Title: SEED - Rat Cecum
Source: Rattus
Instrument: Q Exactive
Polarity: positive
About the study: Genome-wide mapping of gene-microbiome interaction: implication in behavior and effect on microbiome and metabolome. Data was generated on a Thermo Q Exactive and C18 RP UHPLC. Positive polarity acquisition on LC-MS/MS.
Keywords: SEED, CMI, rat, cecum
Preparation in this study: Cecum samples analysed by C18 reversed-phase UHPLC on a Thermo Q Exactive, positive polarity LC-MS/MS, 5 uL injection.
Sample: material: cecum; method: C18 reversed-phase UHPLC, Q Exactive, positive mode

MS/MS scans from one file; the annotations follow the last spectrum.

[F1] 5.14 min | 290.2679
56.0499(4) C3H6N+,57.0702(4) C4H9+,58.0655(6) C3H8N+,71.0855(2) C5H11+,74.0602(9) C3H8NO+,86.0603(1),88.0756(9) C4H10NO+,95.0855(1),118.0859(5) C5H12NO2+,121.1006(1),122.0810(10) C4H12NO3+,242.2227(2),242.2473(37) C15H32NO+,243.2509(4),272.2578(2) C16H34NO2+,290.2682(100) C16H36NO3+ precursor
[F2] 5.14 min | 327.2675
67.0441(2),81.0698(3),95.0853(6) C7H11+,105.0697(4) C8H9+,107.0854(16) C8H11+,109.1008(4),120.8865(3),129.0702(3),133.1003(5) C10H13+,135.1163(4) C10H15+,145.1006(5) C11H13+,146.9181(3),147.1165(23) C11H15+,149.1323(12) C11H17+,159.1166(6) C12H15+,161.1325(15) C12H17+,163.1479(4),175.1477(4) C13H19+,199.1476(11) C15H19+,201.1627(23) C15H21+,202.8692(3),213.1636(7) C16H21+,215.1792(100) C16H23+,216.1825(11),246.0357(3),309.2569(34) C23H33+,327.2677(87) C23H35O+ precursor
[F3] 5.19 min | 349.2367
66.0741(3),70.9610(3),107.0858(7) C8H11+,109.1009(6) C8H13+,121.1015(5) C9H13+,229.1950(5) C17H25+,239.1821(4),254.7599(4),271.2060(16) C19H27O+,331.2253(89) C21H31O3+,344.2046(4),349.2366(100) C21H33O4+ precursor

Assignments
F1 (290.2679): Ion formula C16H36NO3+; adduct and structure open. Likely class: Organonitrogen compounds.
F2 (327.2675): Ion formula C23H35O+; adduct and structure open. Likely class: Steroids and steroid derivatives.
F3 (349.2367): Ion C21H33O4+, likely [M+H]+ of C21H32O4; structure open.
